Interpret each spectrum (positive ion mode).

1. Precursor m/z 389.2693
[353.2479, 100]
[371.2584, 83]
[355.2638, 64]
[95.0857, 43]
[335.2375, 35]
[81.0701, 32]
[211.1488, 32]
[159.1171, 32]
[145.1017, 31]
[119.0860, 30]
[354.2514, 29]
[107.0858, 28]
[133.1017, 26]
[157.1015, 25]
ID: Composition C24H37O4+; not identified further. Retention 3.6 min.
Fragment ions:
- 371.2584 C24H35O3+
- 353.2479 C24H33O2+
- 335.2375 C24H31O+
- 211.1488 C16H19+
- 159.1171 C12H15+
- 157.1015 C12H13+
- 145.1017 C11H13+
- 133.1017 C10H13+
- 119.0860 C9H11+
- 107.0858 C8H11+
- 95.0857 C7H11+
- 81.0701 C6H9+

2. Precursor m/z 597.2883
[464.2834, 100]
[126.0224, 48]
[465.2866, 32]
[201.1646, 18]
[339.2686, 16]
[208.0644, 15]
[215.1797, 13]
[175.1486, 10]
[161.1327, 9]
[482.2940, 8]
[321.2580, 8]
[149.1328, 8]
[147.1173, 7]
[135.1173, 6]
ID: Taurochenodeoxycholic acid 3-sulfate, CC(CCC(=O)NCCS(=O)(=O)O)C1CCC2C3C(O)CC4CC(OS(=O)(=O)O)CCC4(C)C3CCC12C or a close isomer (C26H45NO9S2, [M+NH4]+). Retention 3.6 min.
Possible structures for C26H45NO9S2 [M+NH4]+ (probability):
- Taurochenodeoxycholic acid 3-sulfate, CC(CCC(=O)NCCS(=O)(=O)O)C1CCC2C3C(O)CC4CC(OS(=O)(=O)O)CCC4(C)C3CCC12C 0.38
- Taurochenodeoxycholic acid 7-sulfate, CC(CCC(=O)NCCS(=O)(=O)O)C1CCC2C3C(OS(=O)(=O)O)CC4CC(O)CCC4(C)C3CCC12C 0.12
- taurodeoxycholic acid 3-sulfate, CC(CCC(=O)NCCS(=O)(=O)O)C1CCC2C3CCC4CC(OS(=O)(=O)O)CCC4(C)C3CC(O)C12C 0.09
- not listed 0.41
Fragment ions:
- 339.2686 C24H35O+
- 215.1797 C16H23+
- 208.0644 C7H14NO4S+
- 201.1646 C15H21+
- 175.1486 C13H19+
- 161.1327 C12H17+
- 149.1328 C11H17+
- 147.1173 C11H15+
- 135.1173 C10H15+
- 126.0224 C2H8NO3S+

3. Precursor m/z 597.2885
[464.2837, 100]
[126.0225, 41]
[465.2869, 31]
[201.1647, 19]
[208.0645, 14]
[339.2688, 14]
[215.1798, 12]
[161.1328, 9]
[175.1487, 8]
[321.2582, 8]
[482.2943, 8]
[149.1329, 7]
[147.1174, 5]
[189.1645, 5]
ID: Taurochenodeoxycholic acid 3-sulfate, CC(CCC(=O)NCCS(=O)(=O)O)C1CCC2C3C(O)CC4CC(OS(=O)(=O)O)CCC4(C)C3CCC12C or a close isomer (C26H45NO9S2, [M+NH4]+). Likely class: Steroids and steroid derivatives. Retention 4.1 min.
Possible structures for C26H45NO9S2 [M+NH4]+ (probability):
- Taurochenodeoxycholic acid 3-sulfate, CC(CCC(=O)NCCS(=O)(=O)O)C1CCC2C3C(O)CC4CC(OS(=O)(=O)O)CCC4(C)C3CCC12C 0.38
- Taurochenodeoxycholic acid 7-sulfate, CC(CCC(=O)NCCS(=O)(=O)O)C1CCC2C3C(OS(=O)(=O)O)CC4CC(O)CCC4(C)C3CCC12C 0.12
- taurodeoxycholic acid 3-sulfate, CC(CCC(=O)NCCS(=O)(=O)O)C1CCC2C3CCC4CC(OS(=O)(=O)O)CCC4(C)C3CC(O)C12C 0.09
- not listed 0.41
Fragment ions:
- 339.2688 C24H35O+
- 215.1798 C16H23+
- 208.0645 C7H14NO4S+
- 201.1647 C15H21+
- 189.1645 C14H21+
- 175.1487 C13H19+
- 161.1328 C12H17+
- 149.1329 C11H17+
- 147.1174 C11H15+
- 126.0225 C2H8NO3S+

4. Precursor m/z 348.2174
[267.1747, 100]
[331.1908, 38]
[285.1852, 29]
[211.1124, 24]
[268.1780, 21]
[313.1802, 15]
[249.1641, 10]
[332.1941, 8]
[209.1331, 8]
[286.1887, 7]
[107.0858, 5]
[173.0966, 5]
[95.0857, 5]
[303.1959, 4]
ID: Likely formula C20H26O4 ([M+NH4]+, ion C20H30NO4+). Retention 3.4 min.
Possible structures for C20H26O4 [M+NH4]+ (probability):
- C=C(CO)c1ccc2c(c1)C(O)CC1C(C)(C(=O)O)CCCC21C 0.07
- 15-Hydroxy-7-oxodehydroabietic acid, CC(C)(O)c1ccc2c(c1)C(=O)CC1C(C)(C(=O)O)CCCC21C 0.03
- not listed 0.90
Fragment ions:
- 331.1908 C20H27O4+
- 313.1802 C20H25O3+
- 303.1959 C19H27O3+
- 285.1852 C19H25O2+
- 267.1747 C19H23O+
- 249.1641 C19H21+
- 173.0966 C12H13O+
- 107.0858 C8H11+
- 95.0857 C7H11+

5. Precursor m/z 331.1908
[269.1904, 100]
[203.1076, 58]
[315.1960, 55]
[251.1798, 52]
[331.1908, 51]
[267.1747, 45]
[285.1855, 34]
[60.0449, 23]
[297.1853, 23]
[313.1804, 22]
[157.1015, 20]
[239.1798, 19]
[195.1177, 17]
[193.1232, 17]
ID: Composition C20H27O4+; not identified further. Retention 4.0 min.
Fragment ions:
- 331.1908 C20H27O4+ precursor
- 313.1804 C20H25O3+
- 285.1855 C19H25O2+
- 269.1904 C19H25O+
- 267.1747 C19H23O+
- 251.1798 C19H23+
- 239.1798 C18H23+
- 203.1076 C13H15O2+
- 195.1177 C15H15+
- 193.1232 C12H17O2+
- 157.1015 C12H13+

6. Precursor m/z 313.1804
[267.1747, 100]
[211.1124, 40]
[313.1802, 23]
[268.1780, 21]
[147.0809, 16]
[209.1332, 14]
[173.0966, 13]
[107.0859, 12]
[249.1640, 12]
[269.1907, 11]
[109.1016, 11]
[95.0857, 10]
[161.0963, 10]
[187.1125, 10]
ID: Composition C20H25O3+; not identified further. Retention 3.2 min.
Fragment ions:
- 313.1802 C20H25O3+ precursor
- 269.1907 C19H25O+
- 267.1747 C19H23O+
- 249.1640 C19H21+
- 211.1124 C15H15O+
- 209.1332 C16H17+
- 187.1125 C13H15O+
- 173.0966 C12H13O+
- 161.0963 C11H13O+
- 147.0809 C10H11O+
- 109.1016 C8H13+
- 107.0859 C8H11+
- 95.0857 C7H11+

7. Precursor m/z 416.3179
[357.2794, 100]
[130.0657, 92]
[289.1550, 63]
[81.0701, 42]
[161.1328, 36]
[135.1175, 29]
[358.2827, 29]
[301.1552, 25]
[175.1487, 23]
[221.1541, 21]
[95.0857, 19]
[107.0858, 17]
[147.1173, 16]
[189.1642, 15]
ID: Composition C26H42NO3+; not identified further. Retention 4.4 min.
Fragment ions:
- 357.2794 C24H37O2+
- 221.1541 C14H21O2+
- 189.1642 C14H21+
- 175.1487 C13H19+
- 161.1328 C12H17+
- 147.1173 C11H15+
- 135.1175 C10H15+
- 130.0657 C9H8N+
- 107.0858 C8H11+
- 95.0857 C7H11+
- 81.0701 C6H9+

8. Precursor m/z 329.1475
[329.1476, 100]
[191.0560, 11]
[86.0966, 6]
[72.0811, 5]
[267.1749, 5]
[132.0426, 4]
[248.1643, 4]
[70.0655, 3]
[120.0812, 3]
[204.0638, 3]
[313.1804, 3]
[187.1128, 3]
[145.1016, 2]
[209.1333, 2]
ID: Composition C16H22N2NaO4+; not identified further. Another ion of the same compound would help confirm this. Retention 2.5 min.
Fragment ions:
- 329.1476 C16H22N2NaO4+ precursor
- 248.1643 C15H22NO2+
- 204.0638 C9H11NNaO3+
- 191.0560 C8H10NNaO3+•
- 187.1128 C13H15O+
- 145.1016 C11H13+
- 132.0426 C6H7NNaO+
- 120.0812 C8H10N+
- 86.0966 C5H12N+
- 72.0811 C4H10N+
- 70.0655 C4H8N+

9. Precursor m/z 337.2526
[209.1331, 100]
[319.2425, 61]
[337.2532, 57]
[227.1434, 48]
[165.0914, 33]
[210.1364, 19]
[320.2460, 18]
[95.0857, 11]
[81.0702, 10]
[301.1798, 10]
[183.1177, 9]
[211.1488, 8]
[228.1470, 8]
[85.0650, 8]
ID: Ion formula probably C24H33O+. Retention 4.2 min.
Fragment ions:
- 337.2532 C24H33O+ precursor
- 319.2425 C24H31+
- 227.1434 C16H19O+
- 211.1488 C16H19+
- 209.1331 C16H17+
- 183.1177 C14H15+
- 95.0857 C7H11+
- 85.0650 C5H9O+
- 81.0702 C6H9+

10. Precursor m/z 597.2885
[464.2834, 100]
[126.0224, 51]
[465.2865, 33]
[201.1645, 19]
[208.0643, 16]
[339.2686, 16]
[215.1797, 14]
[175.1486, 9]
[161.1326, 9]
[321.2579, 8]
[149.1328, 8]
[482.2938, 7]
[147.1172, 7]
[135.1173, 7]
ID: Taurochenodeoxycholic acid 3-sulfate, CC(CCC(=O)NCCS(=O)(=O)O)C1CCC2C3C(O)CC4CC(OS(=O)(=O)O)CCC4(C)C3CCC12C or a close isomer (C26H45NO9S2, [M+NH4]+). Likely class: Steroids and steroid derivatives. Retention 3.4 min.
Possible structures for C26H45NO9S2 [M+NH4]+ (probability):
- Taurochenodeoxycholic acid 3-sulfate, CC(CCC(=O)NCCS(=O)(=O)O)C1CCC2C3C(O)CC4CC(OS(=O)(=O)O)CCC4(C)C3CCC12C 0.38
- Taurochenodeoxycholic acid 7-sulfate, CC(CCC(=O)NCCS(=O)(=O)O)C1CCC2C3C(OS(=O)(=O)O)CC4CC(O)CCC4(C)C3CCC12C 0.12
- taurodeoxycholic acid 3-sulfate, CC(CCC(=O)NCCS(=O)(=O)O)C1CCC2C3CCC4CC(OS(=O)(=O)O)CCC4(C)C3CC(O)C12C 0.09
- not listed 0.41
Fragment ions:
- 339.2686 C24H35O+
- 215.1797 C16H23+
- 208.0643 C7H14NO4S+
- 201.1645 C15H21+
- 175.1486 C13H19+
- 161.1326 C12H17+
- 149.1328 C11H17+
- 147.1172 C11H15+
- 135.1173 C10H15+
- 126.0224 C2H8NO3S+

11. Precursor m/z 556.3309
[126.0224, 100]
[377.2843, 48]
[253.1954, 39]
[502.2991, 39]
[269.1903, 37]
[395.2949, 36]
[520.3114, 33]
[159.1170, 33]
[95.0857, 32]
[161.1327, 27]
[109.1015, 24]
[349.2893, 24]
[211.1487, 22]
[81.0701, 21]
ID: Likely formula C29H49NO7S ([M+H]+, ion C29H50NO7S+). Retention 3.7 min.
Fragment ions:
- 520.3114 C29H46NO5S+
- 502.2991 C29H44NO4S+
- 395.2949 C27H39O2+
- 377.2843 C27H37O+
- 349.2893 C26H37+
- 269.1903 C19H25O+
- 253.1954 C19H25+
- 211.1487 C16H19+
- 161.1327 C12H17+
- 159.1170 C12H15+
- 126.0224 C2H8NO3S+
- 109.1015 C8H13+
- 95.0857 C7H11+
- 81.0701 C6H9+

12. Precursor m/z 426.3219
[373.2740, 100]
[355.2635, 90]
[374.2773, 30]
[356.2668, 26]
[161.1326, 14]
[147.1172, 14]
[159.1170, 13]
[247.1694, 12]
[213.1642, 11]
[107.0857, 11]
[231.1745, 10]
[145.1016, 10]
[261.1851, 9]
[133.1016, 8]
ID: cholic acid, C24H40O5, [M+NH4]+, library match (level 2). SMILES CC(CCC(=O)O)C1CCC2C3C(O)CC4CC(O)CCC4(C)C3CC(O)C12C. Retention 4.2 min.
Fragment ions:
- 373.2740 C24H37O3+
- 355.2635 C24H35O2+
- 213.1642 C16H21+
- 161.1326 C12H17+
- 159.1170 C12H15+
- 147.1172 C11H15+
- 145.1016 C11H13+
- 133.1016 C10H13+
- 107.0857 C8H11+

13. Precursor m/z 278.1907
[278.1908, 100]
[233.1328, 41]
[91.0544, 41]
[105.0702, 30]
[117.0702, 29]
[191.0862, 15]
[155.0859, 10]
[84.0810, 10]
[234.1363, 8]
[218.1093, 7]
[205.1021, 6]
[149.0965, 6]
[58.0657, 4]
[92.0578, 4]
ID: Composition C20H24N+; not identified further. Retention 4.3 min.
Fragment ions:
- 278.1908 C20H24N+ precursor
- 233.1328 C18H17+
- 218.1093 C17H14+•
- 205.1021 C16H13+
- 191.0862 C15H11+
- 155.0859 C12H11+
- 117.0702 C9H9+
- 105.0702 C8H9+
- 91.0544 C7H7+
- 84.0810 C5H10N+
- 58.0657 C3H8N+

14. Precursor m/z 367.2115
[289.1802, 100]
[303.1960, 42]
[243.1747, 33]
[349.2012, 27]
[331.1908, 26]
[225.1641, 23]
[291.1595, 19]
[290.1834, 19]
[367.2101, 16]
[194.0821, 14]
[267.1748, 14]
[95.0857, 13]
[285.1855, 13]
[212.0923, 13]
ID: Likely formula C20H30O6 ([M+H]+, ion C20H31O6+). Retention 2.7 min.
Fragment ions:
- 367.2101 C20H31O6+ precursor
- 349.2012 C20H29O5+
- 331.1908 C20H27O4+
- 303.1960 C19H27O3+
- 291.1595 C17H23O4+
- 289.1802 C18H25O3+
- 285.1855 C19H25O2+
- 267.1748 C19H23O+
- 243.1747 C17H23O+
- 225.1641 C17H21+
- 95.0857 C7H11+

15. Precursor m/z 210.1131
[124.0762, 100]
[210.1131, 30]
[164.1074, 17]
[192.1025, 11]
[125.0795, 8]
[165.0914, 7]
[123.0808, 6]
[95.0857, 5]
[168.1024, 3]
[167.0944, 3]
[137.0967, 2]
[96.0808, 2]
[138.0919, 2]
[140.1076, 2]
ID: Likely formula C11H15NO3 ([M+H]+, ion C11H16NO3+). Retention 2.6 min.
Fragment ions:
- 210.1131 C11H16NO3+ precursor
- 192.1025 C11H14NO2+
- 165.0914 C10H13O2+
- 164.1074 C10H14NO+
- 124.0762 C7H10NO+
- 123.0808 C8H11O+
- 95.0857 C7H11+

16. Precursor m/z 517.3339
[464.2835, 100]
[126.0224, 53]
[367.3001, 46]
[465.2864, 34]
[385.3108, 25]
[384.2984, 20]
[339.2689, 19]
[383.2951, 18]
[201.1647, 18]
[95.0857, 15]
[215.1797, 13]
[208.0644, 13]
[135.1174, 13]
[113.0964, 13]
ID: C26H45NO6S, [M+NH4]+: Taurochenodeoxycholic acid or an isomer (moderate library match). CC(CCC(=O)NCCS(=O)(=O)O)C1CCC2C3C(O)CC4CC(O)CCC4(C)C3CCC12C Alternative with the same formula: CSCCC(NC(CO)C1(O)CCC2C3CCC4CC(O)CCC4(C)C3C(O)CC21C)C(=O)O. Retention 4.1 min.
Fragment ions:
- 464.2835 C26H42NO4S+
- 339.2689 C24H35O+
- 215.1797 C16H23+
- 208.0644 C7H14NO4S+
- 201.1647 C15H21+
- 135.1174 C10H15+
- 126.0224 C2H8NO3S+
- 95.0857 C7H11+

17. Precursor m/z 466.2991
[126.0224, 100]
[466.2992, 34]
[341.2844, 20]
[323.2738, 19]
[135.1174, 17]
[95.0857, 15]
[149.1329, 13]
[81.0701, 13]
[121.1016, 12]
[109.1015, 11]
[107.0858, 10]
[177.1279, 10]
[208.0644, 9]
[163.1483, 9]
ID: Composition C26H44NO4S+; not identified further. Retention 4.5 min.
Fragment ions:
- 466.2992 C26H44NO4S+ precursor
- 341.2844 C24H37O+
- 323.2738 C24H35+
- 208.0644 C7H14NO4S+
- 177.1279 C12H17O+
- 163.1483 C12H19+
- 149.1329 C11H17+
- 135.1174 C10H15+
- 126.0224 C2H8NO3S+
- 121.1016 C9H13+
- 109.1015 C8H13+
- 107.0858 C8H11+
- 95.0857 C7H11+
- 81.0701 C6H9+

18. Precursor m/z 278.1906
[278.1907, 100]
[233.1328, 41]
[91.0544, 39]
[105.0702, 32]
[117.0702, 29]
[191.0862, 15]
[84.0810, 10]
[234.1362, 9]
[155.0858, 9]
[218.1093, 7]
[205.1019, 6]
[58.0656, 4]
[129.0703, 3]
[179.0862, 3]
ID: Neutral formula C20H23N ([M+H]+); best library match Amitriptyline, SMILES CN(C)CCC=C1c2ccccc2CCc2ccccc21. Retention 3.9 min.
Fragment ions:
- 278.1907 C20H24N+ precursor
- 233.1328 C18H17+
- 218.1093 C17H14+•
- 205.1019 C16H13+ (*C=C1c2ccccc2CCc2ccccc21)
- 191.0862 C15H11+
- 179.0862 C14H11+
- 155.0858 C12H11+
- 129.0703 C10H9+
- 117.0702 C9H9+
- 105.0702 C8H9+
- 91.0544 C7H7+ benzyl/tropylium
- 84.0810 C5H10N+
- 58.0656 C3H8N+ dimethyliminium

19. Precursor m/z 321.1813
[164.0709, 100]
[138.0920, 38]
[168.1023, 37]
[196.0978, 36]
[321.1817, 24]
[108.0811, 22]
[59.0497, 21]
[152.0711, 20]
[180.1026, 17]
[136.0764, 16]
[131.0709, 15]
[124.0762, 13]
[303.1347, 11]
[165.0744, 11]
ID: Ion formula probably C17H25N2O4+. Another ion of the same compound would help confirm this. Retention 2.8 min.
Fragment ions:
- 321.1817 C17H25N2O4+ precursor
- 196.0978 C10H14NO3+
- 180.1026 C10H14NO2+
- 168.1023 C9H14NO2+
- 164.0709 C9H10NO2+
- 152.0711 C8H10NO2+
- 138.0920 C8H12NO+
- 136.0764 C8H10NO+
- 131.0709 C6H11O3+
- 124.0762 C7H10NO+
- 108.0811 C7H10N+
- 59.0497 C3H7O+

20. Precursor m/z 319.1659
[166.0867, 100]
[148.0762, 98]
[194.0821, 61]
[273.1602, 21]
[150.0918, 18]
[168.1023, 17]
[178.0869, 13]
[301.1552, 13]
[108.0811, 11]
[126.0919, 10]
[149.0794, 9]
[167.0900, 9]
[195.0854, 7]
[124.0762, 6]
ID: Composition C17H23N2O4+; not identified further. Retention 3.1 min.
Fragment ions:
- 301.1552 C17H21N2O3+
- 273.1602 C16H21N2O2+
- 194.0821 C10H12NO3+
- 178.0869 C10H12NO2+
- 168.1023 C9H14NO2+
- 166.0867 C9H12NO2+
- 150.0918 C9H12NO+
- 148.0762 C9H10NO+
- 126.0919 C7H12NO+
- 124.0762 C7H10NO+
- 108.0811 C7H10N+

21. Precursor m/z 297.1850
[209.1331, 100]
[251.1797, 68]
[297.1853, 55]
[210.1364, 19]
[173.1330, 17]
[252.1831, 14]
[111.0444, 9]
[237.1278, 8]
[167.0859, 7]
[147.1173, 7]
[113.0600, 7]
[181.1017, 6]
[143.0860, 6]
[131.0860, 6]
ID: Composition C20H25O2+; not identified further. Retention 3.8 min.
Fragment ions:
- 297.1853 C20H25O2+ precursor
- 251.1797 C19H23+
- 237.1278 C17H17O+
- 209.1331 C16H17+
- 181.1017 C14H13+
- 173.1330 C13H17+
- 167.0859 C13H11+
- 147.1173 C11H15+
- 143.0860 C11H11+
- 131.0860 C10H11+
- 113.0600 C6H9O2+
- 111.0444 C6H7O2+

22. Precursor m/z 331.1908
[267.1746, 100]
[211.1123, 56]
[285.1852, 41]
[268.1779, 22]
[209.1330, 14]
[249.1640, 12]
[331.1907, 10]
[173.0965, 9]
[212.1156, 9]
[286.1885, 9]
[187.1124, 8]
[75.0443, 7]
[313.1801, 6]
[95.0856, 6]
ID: Composition C20H27O4+; not identified further. Retention 3.4 min.
Fragment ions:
- 331.1907 C20H27O4+ precursor
- 313.1801 C20H25O3+
- 285.1852 C19H25O2+
- 267.1746 C19H23O+
- 249.1640 C19H21+
- 211.1123 C15H15O+
- 209.1330 C16H17+
- 187.1124 C13H15O+
- 173.0965 C12H13O+
- 95.0856 C7H11+
- 75.0443 C3H7O2+

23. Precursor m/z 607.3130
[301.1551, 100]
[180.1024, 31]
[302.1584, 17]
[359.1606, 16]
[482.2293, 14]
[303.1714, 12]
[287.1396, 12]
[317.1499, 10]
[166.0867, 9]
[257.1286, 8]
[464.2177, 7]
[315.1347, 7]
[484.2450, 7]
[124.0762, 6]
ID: Likely formula C33H42N4O7 ([M+H]+, ion C33H43N4O7+). Retention 3.3 min.
Fragment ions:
- 484.2450 C26H34N3O6+
- 482.2293 C26H32N3O6+
- 464.2177 C26H30N3O5+
- 359.1606 C19H23N2O5+
- 317.1499 C17H21N2O4+
- 315.1347 C17H19N2O4+
- 303.1714 C17H23N2O3+
- 301.1551 C17H21N2O3+
- 287.1396 C16H19N2O3+
- 257.1286 C15H17N2O2+
- 180.1024 C10H14NO2+
- 166.0867 C9H12NO2+
- 124.0762 C7H10NO+

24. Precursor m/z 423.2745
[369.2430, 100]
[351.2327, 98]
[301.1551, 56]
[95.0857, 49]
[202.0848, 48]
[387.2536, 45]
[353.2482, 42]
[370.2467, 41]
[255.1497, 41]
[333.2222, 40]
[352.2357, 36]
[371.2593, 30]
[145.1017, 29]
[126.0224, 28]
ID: Likely formula C24H38O6 ([M+H]+, ion C24H39O6+). Likely class: Steroids and steroid derivatives. Retention 3.4 min.
Possible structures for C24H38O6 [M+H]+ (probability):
- CC(CCC(=O)O)C1CCC2C3C(O)CC4CC(O)CCC4(C)C3C(=O)C(O)C12C 0.23
- CC(CCC(=O)O)C1CCC2C3C(=O)C(O)C4CC(O)CCC4(C)C3CC(O)C12C 0.14
- CC(CCC(=O)O)C1CCC2C3C(O)CC4CC(O)CCC4(C)C3(O)CC(=O)C12C 0.04
- not listed 0.59
Fragment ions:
- 387.2536 C24H35O4+
- 369.2430 C24H33O3+
- 351.2327 C24H31O2+
- 333.2222 C24H29O+
- 145.1017 C11H13+
- 95.0857 C7H11+

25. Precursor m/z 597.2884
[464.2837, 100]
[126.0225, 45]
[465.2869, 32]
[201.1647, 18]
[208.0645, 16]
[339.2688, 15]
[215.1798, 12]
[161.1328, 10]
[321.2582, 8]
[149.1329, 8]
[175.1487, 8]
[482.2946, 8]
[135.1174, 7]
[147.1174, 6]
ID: Taurochenodeoxycholic acid 3-sulfate, CC(CCC(=O)NCCS(=O)(=O)O)C1CCC2C3C(O)CC4CC(OS(=O)(=O)O)CCC4(C)C3CCC12C or a close isomer (C26H45NO9S2, [M+NH4]+). Retention 3.9 min.
Possible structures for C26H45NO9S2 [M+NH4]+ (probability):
- Taurochenodeoxycholic acid 3-sulfate, CC(CCC(=O)NCCS(=O)(=O)O)C1CCC2C3C(O)CC4CC(OS(=O)(=O)O)CCC4(C)C3CCC12C 0.38
- Taurochenodeoxycholic acid 7-sulfate, CC(CCC(=O)NCCS(=O)(=O)O)C1CCC2C3C(OS(=O)(=O)O)CC4CC(O)CCC4(C)C3CCC12C 0.12
- taurodeoxycholic acid 3-sulfate, CC(CCC(=O)NCCS(=O)(=O)O)C1CCC2C3CCC4CC(OS(=O)(=O)O)CCC4(C)C3CC(O)C12C 0.09
- not listed 0.41
Fragment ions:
- 339.2688 C24H35O+
- 215.1798 C16H23+
- 208.0645 C7H14NO4S+
- 201.1647 C15H21+
- 175.1487 C13H19+
- 161.1328 C12H17+
- 149.1329 C11H17+
- 147.1174 C11H15+
- 135.1174 C10H15+
- 126.0225 C2H8NO3S+

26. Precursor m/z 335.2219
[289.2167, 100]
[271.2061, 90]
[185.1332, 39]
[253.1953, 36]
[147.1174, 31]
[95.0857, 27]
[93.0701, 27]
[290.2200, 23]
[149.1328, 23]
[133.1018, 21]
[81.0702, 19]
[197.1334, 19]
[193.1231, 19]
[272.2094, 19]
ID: Likely formula C20H30O4 ([M+H]+, ion C20H31O4+). Retention 3.7 min.
Possible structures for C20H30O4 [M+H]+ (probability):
- Agathic acid, C=C1CCC2C(C)(C(=O)O)CCCC2(C)C1CCC(C)=CC(=O)O 0.16
- C=CC1(C)CC(O)C2(CCC3C(C)(C(=O)O)CCCC3(C)C2=O)C1 0.11
- CC1(C(=O)O)CCCC2(C)C3CCC4CC3(CCC12)CC4C(=O)O 0.07
- not listed 0.66
Fragment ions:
- 289.2167 C19H29O2+
- 271.2061 C19H27O+
- 253.1953 C19H25+
- 193.1231 C12H17O2+
- 185.1332 C14H17+
- 149.1328 C11H17+
- 147.1174 C11H15+
- 133.1018 C10H13+
- 95.0857 C7H11+
- 93.0701 C7H9+
- 81.0702 C6H9+

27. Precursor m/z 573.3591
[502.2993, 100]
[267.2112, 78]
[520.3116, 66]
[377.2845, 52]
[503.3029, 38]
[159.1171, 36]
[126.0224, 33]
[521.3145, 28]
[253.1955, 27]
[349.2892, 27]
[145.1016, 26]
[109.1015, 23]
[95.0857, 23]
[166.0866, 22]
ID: Likely formula C29H49NO7S ([M+NH4]+, ion C29H53N2O7S+). Retention 3.9 min.
Fragment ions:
- 520.3116 C29H46NO5S+
- 502.2993 C29H44NO4S+
- 267.2112 C20H27+
- 253.1955 C19H25+
- 166.0866 C9H12NO2+
- 159.1171 C12H15+
- 145.1016 C11H13+
- 126.0224 C2H8NO3S+
- 109.1015 C8H13+
- 95.0857 C7H11+

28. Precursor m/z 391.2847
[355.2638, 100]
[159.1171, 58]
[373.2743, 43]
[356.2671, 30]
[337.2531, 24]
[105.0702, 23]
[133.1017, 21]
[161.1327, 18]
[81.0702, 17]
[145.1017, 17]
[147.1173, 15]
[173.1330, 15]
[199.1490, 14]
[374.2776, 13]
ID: Composition C24H39O4+; not identified further. Retention 4.0 min.
Fragment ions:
- 373.2743 C24H37O3+
- 355.2638 C24H35O2+
- 337.2531 C24H33O+
- 199.1490 C15H19+
- 173.1330 C13H17+
- 161.1327 C12H17+
- 159.1171 C12H15+
- 147.1173 C11H15+
- 145.1017 C11H13+
- 133.1017 C10H13+
- 105.0702 C8H9+
- 81.0702 C6H9+

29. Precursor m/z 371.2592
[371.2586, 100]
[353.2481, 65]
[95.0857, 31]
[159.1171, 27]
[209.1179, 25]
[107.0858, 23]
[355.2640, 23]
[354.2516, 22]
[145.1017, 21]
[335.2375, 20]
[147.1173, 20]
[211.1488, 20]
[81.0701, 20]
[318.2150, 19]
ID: Composition C24H35O3+; not identified further. May be an in-source fragment. Retention 3.6 min.
Fragment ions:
- 371.2586 C24H35O3+ precursor
- 353.2481 C24H33O2+
- 335.2375 C24H31O+
- 211.1488 C16H19+
- 209.1179 C12H17O3+
- 159.1171 C12H15+
- 147.1173 C11H15+
- 145.1017 C11H13+
- 107.0858 C8H11+
- 95.0857 C7H11+
- 81.0701 C6H9+

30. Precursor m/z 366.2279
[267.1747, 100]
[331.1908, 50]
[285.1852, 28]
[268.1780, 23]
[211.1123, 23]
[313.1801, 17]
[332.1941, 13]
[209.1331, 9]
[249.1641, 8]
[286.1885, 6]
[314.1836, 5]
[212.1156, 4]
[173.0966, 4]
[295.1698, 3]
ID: Likely formula C20H28O5 ([M+NH4]+, ion C20H32NO5+). Retention 3.4 min.
Fragment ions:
- 331.1908 C20H27O4+
- 313.1801 C20H25O3+
- 285.1852 C19H25O2+
- 267.1747 C19H23O+
- 249.1641 C19H21+

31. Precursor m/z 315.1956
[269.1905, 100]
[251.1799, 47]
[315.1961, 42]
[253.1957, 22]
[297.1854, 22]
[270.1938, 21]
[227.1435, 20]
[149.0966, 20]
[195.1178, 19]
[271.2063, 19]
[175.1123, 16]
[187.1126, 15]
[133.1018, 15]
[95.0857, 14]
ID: Composition C20H27O3+; not identified further. Retention 4.0 min.
Fragment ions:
- 315.1961 C20H27O3+ precursor
- 297.1854 C20H25O2+
- 271.2063 C19H27O+
- 269.1905 C19H25O+
- 253.1957 C19H25+
- 251.1799 C19H23+
- 227.1435 C16H19O+
- 195.1178 C15H15+
- 187.1126 C13H15O+
- 175.1123 C12H15O+
- 149.0966 C10H13O+
- 133.1018 C10H13+
- 95.0857 C7H11+

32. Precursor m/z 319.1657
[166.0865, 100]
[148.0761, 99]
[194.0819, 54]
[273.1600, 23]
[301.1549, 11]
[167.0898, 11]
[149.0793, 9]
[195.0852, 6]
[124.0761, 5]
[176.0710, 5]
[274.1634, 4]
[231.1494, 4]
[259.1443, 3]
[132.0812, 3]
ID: Composition C17H23N2O4+; not identified further. Retention 2.9 min.
Fragment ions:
- 301.1549 C17H21N2O3+
- 273.1600 C16H21N2O2+
- 231.1494 C14H19N2O+
- 194.0819 C10H12NO3+
- 176.0710 C10H10NO2+
- 166.0865 C9H12NO2+
- 148.0761 C9H10NO+
- 124.0761 C7H10NO+

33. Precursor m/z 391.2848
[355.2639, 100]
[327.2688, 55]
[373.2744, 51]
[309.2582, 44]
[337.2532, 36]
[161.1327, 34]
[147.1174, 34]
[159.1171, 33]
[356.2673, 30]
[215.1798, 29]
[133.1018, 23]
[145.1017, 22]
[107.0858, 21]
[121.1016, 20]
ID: [M+H]+ of 12-Ketolithocholic acid (C24H38O4); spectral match. O=C1CC2C(CCC3CC(O)CCC32C)C2CCC(C(C)CCC(=O)O)C12C A positional isomer or stereoisomer could give the same spectrum. Retention 4.5 min.
Fragment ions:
- 373.2744 C24H37O3+
- 355.2639 C24H35O2+
- 337.2532 C24H33O+
- 327.2688 C23H35O+
- 309.2582 C23H33+
- 215.1798 C16H23+
- 161.1327 C12H17+
- 159.1171 C12H15+
- 147.1174 C11H15+
- 145.1017 C11H13+
- 133.1018 C10H13+
- 121.1016 C9H13+
- 107.0858 C8H11+

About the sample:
Species: Mus musculus
Acquired on: Q-Exactive
Material: feces
Title: assorted dataset
